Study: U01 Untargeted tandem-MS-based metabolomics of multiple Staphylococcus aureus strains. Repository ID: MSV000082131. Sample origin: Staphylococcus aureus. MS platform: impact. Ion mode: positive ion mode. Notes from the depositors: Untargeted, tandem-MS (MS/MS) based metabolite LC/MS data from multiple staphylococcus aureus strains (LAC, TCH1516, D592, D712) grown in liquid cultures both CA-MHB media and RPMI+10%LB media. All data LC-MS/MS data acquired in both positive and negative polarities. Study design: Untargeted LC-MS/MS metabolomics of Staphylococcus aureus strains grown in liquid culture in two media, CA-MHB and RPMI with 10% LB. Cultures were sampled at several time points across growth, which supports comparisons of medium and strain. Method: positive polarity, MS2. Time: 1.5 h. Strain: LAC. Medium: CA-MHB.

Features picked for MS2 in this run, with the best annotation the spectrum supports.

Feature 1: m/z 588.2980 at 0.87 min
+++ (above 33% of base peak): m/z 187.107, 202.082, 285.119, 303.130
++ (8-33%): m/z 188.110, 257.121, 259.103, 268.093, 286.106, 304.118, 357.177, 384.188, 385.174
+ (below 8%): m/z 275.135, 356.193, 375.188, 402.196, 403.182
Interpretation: Likely formula C24H41N7O10 ([M+H]+, ion C24H42N7O10+). Class: Carboxylic acids and derivatives. Confidence 0.93.
Assigned peaks: 187.107 C8H15N2O3+; 259.103 C9H15N4O5+; 275.135 C10H19N4O5+; 285.119 C11H17N4O5+; 356.193 C15H26N5O5+; 357.177 C15H25N4O6+; 385.174 C21H25N2O5+

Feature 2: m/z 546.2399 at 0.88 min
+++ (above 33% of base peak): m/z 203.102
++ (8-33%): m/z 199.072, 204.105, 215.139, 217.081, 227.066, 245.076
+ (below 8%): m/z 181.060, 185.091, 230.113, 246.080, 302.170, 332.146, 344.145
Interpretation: The ion is C22H36N5O11+. Confidence 0.91.
Assigned peaks: 181.060 C8H9N2O3+; 199.072 C8H11N2O4+; 203.102 C8H15N2O4+; 215.139 C10H19N2O3+; 217.081 C8H13N2O5+; 227.066 C9H11N2O5+; 245.076 C9H13N2O6+

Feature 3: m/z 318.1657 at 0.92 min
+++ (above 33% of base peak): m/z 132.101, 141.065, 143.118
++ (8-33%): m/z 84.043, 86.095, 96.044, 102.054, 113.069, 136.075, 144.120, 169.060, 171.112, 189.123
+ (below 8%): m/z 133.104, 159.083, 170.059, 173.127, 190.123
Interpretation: Likely formula C13H23N3O6 ([M+H]+, ion C13H24N3O6+). Confidence 0.99.
Candidates for C13H23N3O6 [M+H]+, with the chance of each: Glu-Gly-Leu, CC(C)CC(NC(=O)CNC(=O)C(N)CCC(=O)O)C(=O)O: 0.17; Glu-Gly-Ile, CCC(C)C(NC(=O)CNC(=O)C(N)CCC(=O)O)C(=O)O: 0.04; something else: 0.79
Assigned peaks: 84.043 C4H6NO+; 86.095 C5H12N+; 96.044 C5H6NO+; 102.054 C4H8NO2+; 113.069 C5H9N2O+; 132.101 C6H14NO2+; 136.075 C8H10NO+; 141.065 C6H9N2O2+; 143.118 C7H15N2O+; 169.060 C7H9N2O3+; 170.059 C11H8NO+; 171.112 C8H15N2O2+; 173.127 C8H17N2O2+; 189.123 C8H17N2O3+; 190.123 C12H16NO+

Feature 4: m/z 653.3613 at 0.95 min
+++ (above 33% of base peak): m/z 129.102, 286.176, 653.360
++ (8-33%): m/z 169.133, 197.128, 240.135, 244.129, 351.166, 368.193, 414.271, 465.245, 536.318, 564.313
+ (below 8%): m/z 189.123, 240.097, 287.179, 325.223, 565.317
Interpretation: Likely formula C29H48N8O9 ([M+H]+, ion C29H49N8O9+). Class: Polypeptides. Confidence 0.96.
Candidates for C29H48N8O9 [M+H]+, with the chance of each: CC(NC(=O)C(NC(=O)C1CCCN1C(=O)C(CCCCN)NC(=O)C(CCC(N)=O)NC(=O)C1CCC(=O)N1)C(C)C)C(=O)O (in silico): 0.14; something else: 0.86
Assigned peaks: 129.102 C6H13N2O+; 169.133 C9H17N2O+; 189.123 C8H17N2O3+; 197.128 C10H17N2O2+; 536.318 C25H42N7O6+; 564.313 C26H42N7O7+ (loss of C3H7NO2); 653.360 C29H49N8O9+ (precursor)

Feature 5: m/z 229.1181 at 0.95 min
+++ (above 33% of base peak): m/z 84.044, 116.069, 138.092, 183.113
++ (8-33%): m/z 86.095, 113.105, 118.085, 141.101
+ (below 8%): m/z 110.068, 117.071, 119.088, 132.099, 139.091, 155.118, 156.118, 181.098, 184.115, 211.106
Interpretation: The ion is C10H17N2O4+. Class: Carboxylic acids and derivatives. Confidence 1.00.
Candidates for C10H16N2O4 [M+H]+, with the chance of each: 3-(3,6-dioxo-5-propan-2-ylpiperazin-2-yl)propanoic acid, CC(C)C1NC(=O)C(CCC(=O)O)NC1=O: 0.19; Pyroglutamylvaline, CC(C)C(NC(=O)C1CCC(=O)N1)C(=O)O: 0.13; something else: 0.68
Assigned peaks: 84.044 C4H6NO+; 86.095 C5H12N+; 113.105 C6H13N2+; 116.069 C5H10NO2+; 118.085 C5H12NO2+; 138.092 C8H12NO+ (loss of C2H5NO3); 141.101 C7H13N2O+ (loss of C3H4O3); 155.118 C8H15N2O+ (loss of C2H2O3); 183.113 C9H15N2O2+ (loss of CH2O2); 211.106 C10H15N2O3+ (loss of H2O)

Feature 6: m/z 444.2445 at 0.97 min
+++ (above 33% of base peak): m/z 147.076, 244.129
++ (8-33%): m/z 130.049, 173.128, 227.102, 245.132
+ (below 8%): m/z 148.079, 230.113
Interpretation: Likely formula C19H33N5O7 ([M+H]+, ion C19H34N5O7+). Confidence 1.00.
Candidates for C19H33N5O7 [M+H]+, with the chance of each: CCC(C)C(NC(=O)C(N)CO)C(=O)N1CCCC1C(=O)NC(CCC(N)=O)C(=O)O (in silico): 0.13; CC(C)CC(NC(=O)C(N)CO)C(=O)N1CCCC1C(=O)NC(CCC(N)=O)C(=O)O (in silico): 0.06; something else: 0.81
Assigned peaks: 130.049 C5H8NO3+; 147.076 C5H11N2O3+; 173.128 C8H17N2O2+; 227.102 C10H15N2O4+; 244.129 C10H18N3O4+

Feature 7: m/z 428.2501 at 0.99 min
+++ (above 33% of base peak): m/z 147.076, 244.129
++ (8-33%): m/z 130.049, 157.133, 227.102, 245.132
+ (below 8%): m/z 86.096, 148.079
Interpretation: Likely formula C19H33N5O6 ([M+H]+, ion C19H34N5O6+). Class: Polypeptides. Confidence 1.00.
Candidates for C19H33N5O6 [M+H]+, with the chance of each: CCC(C)C(NC(=O)C(C)N)C(=O)N1CCCC1C(=O)NC(CCC(N)=O)C(=O)O (in silico): 0.13; CC(C)CC(NC(=O)C(C)N)C(=O)N1CCCC1C(=O)NC(CCC(N)=O)C(=O)O (in silico): 0.08; something else: 0.79
Assigned peaks: 130.049 C5H8NO3+; 147.076 C5H11N2O3+; 157.133 C8H17N2O+; 227.102 C10H15N2O4+; 244.129 C10H18N3O4+

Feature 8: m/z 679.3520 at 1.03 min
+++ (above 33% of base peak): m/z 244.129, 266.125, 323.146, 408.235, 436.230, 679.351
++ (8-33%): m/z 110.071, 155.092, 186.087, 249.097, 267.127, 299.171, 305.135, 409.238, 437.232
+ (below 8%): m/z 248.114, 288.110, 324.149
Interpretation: Likely formula C29H46N10O9 ([M+H]+, ion C29H47N10O9+). Class: Polypeptides. Confidence 0.99.
Candidates for C29H46N10O9 [M+H]+, with the chance of each: CC(C)CC(NC(=O)CNC(=O)C(CCC(N)=O)NC(=O)C(N)Cc1cnc[nH]1)C(=O)N1CCCC1C(=O)NC(CCC(N)=O)C(=O)O: 0.46; CCC(C)C(NC(=O)CNC(=O)C(CCC(N)=O)NC(=O)C(N)Cc1cnc[nH]1)C(=O)N1CCCC1C(=O)NC(CCC(N)=O)C(=O)O (in silico): 0.05; something else: 0.49
Assigned peaks: 110.071 C5H8N3+; 155.092 C6H11N4O+; 186.087 C7H12N3O3+; 679.351 C29H47N10O9+ (precursor)

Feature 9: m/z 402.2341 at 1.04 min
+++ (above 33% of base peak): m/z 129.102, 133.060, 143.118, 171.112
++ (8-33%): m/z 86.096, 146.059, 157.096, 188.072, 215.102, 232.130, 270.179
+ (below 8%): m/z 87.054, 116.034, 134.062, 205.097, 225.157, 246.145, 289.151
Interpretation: Likely formula C17H31N5O6 ([M+H]+, ion C17H32N5O6+). Class: Polypeptides. Confidence 0.99.
Assigned peaks: 86.096 C5H12N+; 116.034 C4H6NO3+; 129.102 C6H13N2O+; 133.060 C4H9N2O3+; 143.118 C7H15N2O+; 146.059 C9H8NO+; 157.096 C7H13N2O2+; 171.112 C8H15N2O2+; 205.097 C11H13N2O2+; 215.102 C9H15N2O4+; 270.179 C13H24N3O3+

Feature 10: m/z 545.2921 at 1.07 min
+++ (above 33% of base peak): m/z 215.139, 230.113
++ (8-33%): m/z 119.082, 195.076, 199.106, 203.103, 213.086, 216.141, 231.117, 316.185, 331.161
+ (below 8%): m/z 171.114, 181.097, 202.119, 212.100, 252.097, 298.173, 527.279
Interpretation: Likely formula C23H40N6O9 ([M+H]+, ion C23H41N6O9+). Class: Carboxylic acids and derivatives. Confidence 0.99.
Candidates for C23H40N6O9 [M+H]+, with the chance of each: CC(C)C(NC(=O)C1CCCN1C(=O)C(NC(=O)C(CCC(N)=O)NC(=O)C(N)C(C)O)C(C)O)C(=O)O (in silico): 0.22; something else: 0.78
Assigned peaks: 119.082 C4H11N2O2+; 181.097 C9H13N2O2+; 195.076 C9H11N2O3+; 215.139 C10H19N2O3+; 230.113 C9H16N3O4+; 252.097 C11H14N3O4+; 316.185 C14H26N3O5+; 331.161 C13H23N4O6+; 527.279 C23H39N6O8+ (loss of H2O)

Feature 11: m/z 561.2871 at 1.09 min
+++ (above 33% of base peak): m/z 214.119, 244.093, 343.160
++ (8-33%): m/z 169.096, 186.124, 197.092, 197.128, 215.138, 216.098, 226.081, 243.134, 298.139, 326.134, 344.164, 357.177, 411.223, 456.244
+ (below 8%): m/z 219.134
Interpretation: Likely formula C23H40N6O10 ([M+H]+, ion C23H41N6O10+). Class: Carboxylic acids and derivatives. Confidence 1.00.
Candidates for C23H40N6O10 [M+H]+, with the chance of each: CCC(C)C(NC(=O)C(CCC(=O)O)NC(=O)C(CC(N)=O)NC(=O)C(N)C(C)C)C(=O)NC(CO)C(=O)O (in silico): 0.15; something else: 0.85
Assigned peaks: 169.096 C8H13N2O2+; 186.124 C8H16N3O2+; 197.092 C9H13N2O3+; 197.128 C10H17N2O2+; 214.119 C9H16N3O3+; 215.138 C10H19N2O3+; 216.098 C8H14N3O4+; 226.081 C9H12N3O4+; 244.093 C9H14N3O5+; 298.139 C13H20N3O5+; 326.134 C14H20N3O6+; 456.244 C20H34N5O7+

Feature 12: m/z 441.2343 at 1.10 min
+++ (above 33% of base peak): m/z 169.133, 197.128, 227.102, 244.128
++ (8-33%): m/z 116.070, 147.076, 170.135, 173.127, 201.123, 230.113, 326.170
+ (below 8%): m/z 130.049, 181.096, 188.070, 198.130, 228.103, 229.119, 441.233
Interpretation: Likely formula C20H32N4O7 ([M+H]+, ion C20H33N4O7+). Confidence 0.99.
Candidates for C20H32N4O7 [M+H]+, with the chance of each: CC(C)C(NC(=O)C1CCCN1)C(=O)NC(CCC(=O)O)C(=O)N1CCCC1C(=O)O (in silico): 0.14; something else: 0.86
Assigned peaks: 116.070 C5H10NO2+; 130.049 C5H8NO3+; 147.076 C5H11N2O3+; 169.133 C9H17N2O+; 173.127 C8H17N2O2+; 181.096 C9H13N2O2+; 188.070 C11H10NO2+; 197.128 C10H17N2O2+; 201.123 C9H17N2O3+; 227.102 C10H15N2O4+; 229.119 C10H17N2O4+; 230.113 C9H16N3O4+; 244.128 C10H18N3O4+; 326.170 C15H24N3O5+; 441.233 C20H33N4O7+ (precursor)

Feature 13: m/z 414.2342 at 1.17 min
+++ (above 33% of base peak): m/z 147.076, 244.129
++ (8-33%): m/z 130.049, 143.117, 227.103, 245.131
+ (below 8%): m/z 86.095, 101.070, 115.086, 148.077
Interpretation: Likely formula C18H31N5O6 ([M+H]+, ion C18H32N5O6+). Class: Polypeptides. Confidence 1.00.
Candidates for C18H31N5O6 [M+H]+, with the chance of each: CCC(C)C(NC(=O)CN)C(=O)N1CCCC1C(=O)NC(CCC(N)=O)C(=O)O (in silico): 0.11; CC(C)CC(NC(=O)CN)C(=O)N1CCCC1C(=O)NC(CCC(N)=O)C(=O)O (in silico): 0.05; something else: 0.84
Assigned peaks: 130.049 C5H8NO3+; 143.117 C7H15N2O+; 147.076 C5H11N2O3+; 227.103 C10H15N2O4+; 244.129 C10H18N3O4+

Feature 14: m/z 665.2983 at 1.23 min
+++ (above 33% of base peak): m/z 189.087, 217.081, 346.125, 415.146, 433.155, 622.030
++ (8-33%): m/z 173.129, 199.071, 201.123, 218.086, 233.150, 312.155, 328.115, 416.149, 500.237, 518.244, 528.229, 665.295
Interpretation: Likely formula C26H44N6O14 ([M+H]+, ion C26H45N6O14+). Class: Polypeptides. Confidence 0.94.
Assigned peaks: 201.123 C9H17N2O3+; 665.295 C26H45N6O14+ (precursor)

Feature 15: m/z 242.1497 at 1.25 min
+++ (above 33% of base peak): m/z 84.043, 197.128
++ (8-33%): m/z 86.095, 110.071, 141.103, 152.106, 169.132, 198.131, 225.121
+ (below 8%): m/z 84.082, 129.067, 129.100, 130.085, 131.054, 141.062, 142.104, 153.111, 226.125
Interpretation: Likely formula C11H19N3O3 ([M+H]+, ion C11H20N3O3+). Class: Carboxylic acids and derivatives. Confidence 0.95.
Candidates for C11H19N3O3 [M+H]+, with the chance of each: CC(C)CC1NC(=O)C(CCC(N)=O)NC1=O: 0.51; 3-(5-butan-2-yl-3,6-dioxopiperazin-2-yl)propanamide, CCC(C)C1NC(=O)C(CCC(N)=O)NC1=O (in silico): 0.04; something else: 0.45
Assigned peaks: 84.043 C4H6NO+; 86.095 C5H12N+; 110.071 C5H8N3+; 129.100 C6H13N2O+; 130.085 C6H12NO2+; 152.106 C9H14NO+ (loss of C2H6N2O2); 169.132 C9H17N2O+ (loss of C2H3NO2); 197.128 C10H17N2O2+ (loss of CH3NO); 225.121 C11H17N2O3+ (loss of NH3)

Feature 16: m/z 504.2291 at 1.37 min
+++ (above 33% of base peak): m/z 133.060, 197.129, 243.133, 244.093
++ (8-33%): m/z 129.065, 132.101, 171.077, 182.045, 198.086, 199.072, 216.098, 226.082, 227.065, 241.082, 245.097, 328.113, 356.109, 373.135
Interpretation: Likely formula C20H33N5O10 ([M+H]+, ion C20H34N5O10+). Confidence 0.97.
Assigned peaks: 129.065 C5H9N2O2+; 132.101 C6H14NO2+; 133.060 C4H9N2O3+; 171.077 C7H11N2O3+; 197.129 C10H17N2O2+; 198.086 C8H12N3O3+; 216.098 C8H14N3O4+; 226.082 C9H12N3O4+; 227.065 C9H11N2O5+; 241.082 C10H13N2O5+; 243.133 C11H19N2O4+; 244.093 C9H14N3O5+

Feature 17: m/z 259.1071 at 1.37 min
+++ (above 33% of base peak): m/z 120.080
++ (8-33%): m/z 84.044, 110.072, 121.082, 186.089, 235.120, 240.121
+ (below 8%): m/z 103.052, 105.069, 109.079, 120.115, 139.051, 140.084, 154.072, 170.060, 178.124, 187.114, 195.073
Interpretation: Likely formula C14H14N2O3 ([M+H]+, ion C14H15N2O3+). Class: Carboxylic acids and derivatives. Confidence 0.90.
Assigned peaks: 84.044 C4H6NO+; 105.069 C8H9+; 120.080 C8H10N+; 139.051 C6H7N2O2+; 170.060 C11H8NO+ (loss of C3H7NO2); 186.089 C12H12NO+ (loss of C2H3NO2)

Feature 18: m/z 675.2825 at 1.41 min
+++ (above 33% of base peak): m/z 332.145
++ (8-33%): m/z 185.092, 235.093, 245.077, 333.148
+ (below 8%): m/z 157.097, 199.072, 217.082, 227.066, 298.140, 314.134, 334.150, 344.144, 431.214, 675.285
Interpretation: Likely formula C27H42N6O14 ([M+H]+, ion C27H43N6O14+). Class: Polypeptides. Confidence 0.99.
Assigned peaks: 157.097 C7H13N2O2+; 185.092 C8H13N2O3+; 314.134 C13H20N3O6+; 675.285 C27H43N6O14+ (precursor)

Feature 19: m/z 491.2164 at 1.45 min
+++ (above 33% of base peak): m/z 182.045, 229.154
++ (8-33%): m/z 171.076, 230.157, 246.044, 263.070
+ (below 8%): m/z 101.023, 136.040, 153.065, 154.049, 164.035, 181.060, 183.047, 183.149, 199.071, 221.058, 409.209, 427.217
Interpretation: Likely formula C20H34N4O8S ([M+H]+, ion C20H35N4O8S+). Class: Polypeptides. Confidence 0.98.
Assigned peaks: 101.023 C4H5O3+; 136.040 C7H6NO2+; 154.049 C7H8NO3+; 164.035 C8H6NO3+; 171.076 C7H11N2O3+; 181.060 C8H9N2O3+; 182.045 C8H8NO4+; 183.149 C10H19N2O+; 199.071 C8H11N2O4+; 229.154 C11H21N2O3+

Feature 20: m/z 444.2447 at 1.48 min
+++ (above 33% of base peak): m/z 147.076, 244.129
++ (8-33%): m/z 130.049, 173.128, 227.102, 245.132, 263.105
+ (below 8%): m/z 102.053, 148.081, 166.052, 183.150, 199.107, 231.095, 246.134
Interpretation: Likely formula C19H33N5O7 ([M+H]+, ion C19H34N5O7+). Confidence 0.98.
Candidates for C19H33N5O7 [M+H]+, with the chance of each: CCC(C)C(NC(=O)C(N)CO)C(=O)N1CCCC1C(=O)NC(CCC(N)=O)C(=O)O (in silico): 0.13; CC(C)CC(NC(=O)C(N)CO)C(=O)N1CCCC1C(=O)NC(CCC(N)=O)C(=O)O (in silico): 0.06; something else: 0.81
Assigned peaks: 130.049 C5H8NO3+; 147.076 C5H11N2O3+; 173.128 C8H17N2O2+; 199.107 C9H15N2O3+; 227.102 C10H15N2O4+; 244.129 C10H18N3O4+

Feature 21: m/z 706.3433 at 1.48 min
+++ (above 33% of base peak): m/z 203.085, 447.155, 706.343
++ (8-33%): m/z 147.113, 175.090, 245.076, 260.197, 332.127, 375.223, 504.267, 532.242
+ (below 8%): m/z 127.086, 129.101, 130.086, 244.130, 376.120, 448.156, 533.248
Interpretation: Likely formula C29H51N7O11S ([M+H]+, ion C29H52N7O11S+). Class: Polypeptides. Confidence 0.95.
Assigned peaks: 127.086 C6H11N2O+; 129.101 C6H13N2O+; 130.086 C6H12NO2+; 147.113 C6H15N2O2+; 175.090 C7H15N2OS+; 260.197 C12H26N3O3+; 706.343 C29H52N7O11S+ (precursor)

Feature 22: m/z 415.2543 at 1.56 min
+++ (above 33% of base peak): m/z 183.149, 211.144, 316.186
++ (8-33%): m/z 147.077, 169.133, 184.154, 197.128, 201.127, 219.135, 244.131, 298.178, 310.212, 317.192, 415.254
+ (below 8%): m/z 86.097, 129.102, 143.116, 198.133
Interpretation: Likely formula C19H34N4O6 ([M+H]+, ion C19H35N4O6+). Class: Polypeptides. Confidence 0.92.
Assigned peaks: 86.097 C5H12N+; 129.102 C6H13N2O+; 143.116 C7H15N2O+; 169.133 C9H17N2O+; 183.149 C10H19N2O+; 197.128 C10H17N2O2+; 201.127 C14H17O+; 211.144 C11H19N2O2+; 310.212 C16H28N3O3+; 316.186 C14H26N3O5+ (loss of C5H9NO); 415.254 C19H35N4O6+ (precursor)

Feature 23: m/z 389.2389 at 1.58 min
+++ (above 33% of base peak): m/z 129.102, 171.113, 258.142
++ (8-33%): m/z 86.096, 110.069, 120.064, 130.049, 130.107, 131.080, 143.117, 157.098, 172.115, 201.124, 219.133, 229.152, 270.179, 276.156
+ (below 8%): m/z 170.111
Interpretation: Likely formula C17H32N4O6 ([M+H]+, ion C17H33N4O6+). Class: Polypeptides. Confidence 0.97.
Candidates for C17H32N4O6 [M+H]+, with the chance of each: CC(C)CC(N)C(=O)NCC(=O)NC(C(=O)NC(C(=O)O)C(C)O)C(C)C (in silico): 0.07; CCC(C)C(N)C(=O)NCC(=O)NC(C(=O)NC(C(=O)O)C(C)O)C(C)C (in silico): 0.06; something else: 0.87
Assigned peaks: 86.096 C5H12N+; 110.069 C5H8N3+; 120.064 C4H10NO3+; 129.102 C6H13N2O+; 130.049 C5H8NO3+; 131.080 C5H11N2O2+; 143.117 C7H15N2O+; 171.113 C8H15N2O2+; 201.124 C9H17N2O3+; 219.133 C9H19N2O4+; 229.152 C11H21N2O3+; 258.142 C11H20N3O4+; 270.179 C13H24N3O3+

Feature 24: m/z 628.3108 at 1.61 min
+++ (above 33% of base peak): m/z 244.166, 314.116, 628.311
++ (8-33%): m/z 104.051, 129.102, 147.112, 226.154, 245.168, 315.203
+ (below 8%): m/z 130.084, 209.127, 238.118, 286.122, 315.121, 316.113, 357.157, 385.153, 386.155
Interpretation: Likely formula C27H45N7O8S ([M+H]+, ion C27H46N7O8S+). Class: Polypeptides. Confidence 0.95.
Candidates for C27H45N7O8S [M+H]+, with the chance of each: CSCCC(NC(=O)C(C)NC(=O)C1CCC(=O)N1)C(=O)NC(C)C(=O)N1CCCC1C(=O)NC(CCCCN)C(=O)O (in silico): 0.20; something else: 0.80
Assigned peaks: 104.051 C4H10NS+; 129.102 C6H13N2O+; 147.112 C6H15N2O2+; 226.154 C11H20N3O2+; 238.118 C11H16N3O3+; 385.153 C16H25N4O5S+; 628.311 C27H46N7O8S+ (precursor)

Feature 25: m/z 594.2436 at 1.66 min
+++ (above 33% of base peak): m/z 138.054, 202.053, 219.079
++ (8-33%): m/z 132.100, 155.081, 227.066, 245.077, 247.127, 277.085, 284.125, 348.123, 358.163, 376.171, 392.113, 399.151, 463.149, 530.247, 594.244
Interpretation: Likely formula C23H39N5O11S ([M+H]+, ion C23H40N5O11S+). Confidence 0.93.
Assigned peaks: 138.054 C7H8NO2+; 155.081 C7H11N2O2+; 227.066 C9H11N2O5+; 247.127 C10H19N2O5+; 392.113 C14H22N3O8S+; 594.244 C23H40N5O11S+ (precursor)

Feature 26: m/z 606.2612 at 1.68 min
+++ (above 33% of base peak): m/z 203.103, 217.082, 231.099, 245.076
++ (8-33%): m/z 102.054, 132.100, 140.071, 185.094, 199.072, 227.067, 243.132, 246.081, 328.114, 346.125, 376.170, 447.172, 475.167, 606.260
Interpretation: Likely formula C24H39N5O13 ([M+H]+, ion C24H40N5O13+). Confidence 0.95.
Assigned peaks: 102.054 C4H8NO2+; 132.100 C6H14NO2+; 140.071 C7H10NO2+; 203.103 C8H15N2O4+; 217.082 C8H13N2O5+; 227.067 C9H11N2O5+; 243.132 C11H19N2O4+; 245.076 C9H13N2O6+; 346.125 C13H20N3O8+; 606.260 C24H40N5O13+ (precursor)

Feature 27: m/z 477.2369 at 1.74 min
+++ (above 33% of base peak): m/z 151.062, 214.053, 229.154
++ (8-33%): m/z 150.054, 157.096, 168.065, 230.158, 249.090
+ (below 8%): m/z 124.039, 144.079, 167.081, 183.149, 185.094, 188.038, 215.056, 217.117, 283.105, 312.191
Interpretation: Likely formula C20H36N4O7S ([M+H]+, ion C20H37N4O7S+). Class: Polypeptides. Confidence 0.90.
Candidates for C20H36N4O7S [M+H]+, with the chance of each: CCC(C)C(NC(=O)C1CCCN1C(=O)C(CCS(C)=O)NC(=O)C(N)C(C)O)C(=O)O (in silico): 0.08; CC(C)CC(NC(=O)C1CCCN1C(=O)C(CCS(C)=O)NC(=O)C(N)C(C)O)C(=O)O (in silico): 0.03; something else: 0.89
Assigned peaks: 144.079 C10H10N+; 150.054 C8H8NO2+; 157.096 C7H13N2O2+; 168.065 C8H10NO3+; 214.053 C9H12NO3S+; 217.117 C9H17N2O4+; 229.154 C11H21N2O3+

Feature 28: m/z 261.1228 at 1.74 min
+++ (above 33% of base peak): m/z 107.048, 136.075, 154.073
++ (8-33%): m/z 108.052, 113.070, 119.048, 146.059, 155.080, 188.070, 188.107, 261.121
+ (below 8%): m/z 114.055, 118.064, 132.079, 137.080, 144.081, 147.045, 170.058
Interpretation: C14H16N2O3, [M+H]+: cyclo(tyrosyl-prolyl) or an isomer (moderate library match). O=C1C(Cc2ccc(O)cc2)N=C(O)C2CCCN12. Belongs to Organic acids and derivatives > Carboxylic acids and derivatives.
Assigned peaks: 107.048 C7H7O+; 113.070 C5H9N2O+; 114.055 C5H8NO2+; 118.064 C8H8N+; 119.048 C8H7O+; 136.075 C8H10NO+; 155.080 C7H11N2O2+; 188.107 C12H14NO+ (loss of C2H3NO2); 261.121 C14H17N2O3+ (precursor)

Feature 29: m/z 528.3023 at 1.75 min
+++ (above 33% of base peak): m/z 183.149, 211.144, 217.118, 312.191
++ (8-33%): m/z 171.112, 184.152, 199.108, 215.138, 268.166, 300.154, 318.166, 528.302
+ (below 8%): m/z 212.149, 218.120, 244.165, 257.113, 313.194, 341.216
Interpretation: Likely formula C24H41N5O8 ([M+H]+, ion C24H42N5O8+). Class: Polypeptides. Confidence 0.98.
Candidates for C24H41N5O8 [M+H]+, with the chance of each: CC(C)CC(NC(=O)C1CCCN1)C(=O)NC(C(=O)N1CCCC1C(=O)NC(C(=O)O)C(C)O)C(C)O (in silico): 0.13; CCC(C)C(NC(=O)C1CCCN1)C(=O)NC(C(=O)N1CCCC1C(=O)NC(C(=O)O)C(C)O)C(C)O (in silico): 0.05; something else: 0.82
Assigned peaks: 171.112 C8H15N2O2+; 183.149 C10H19N2O+; 199.108 C9H15N2O3+; 211.144 C11H19N2O2+; 215.138 C10H19N2O3+; 217.118 C9H17N2O4+; 244.165 C11H22N3O3+; 257.113 C11H17N2O5+; 300.154 C13H22N3O5+; 312.191 C15H26N3O4+; 528.302 C24H42N5O8+ (precursor)
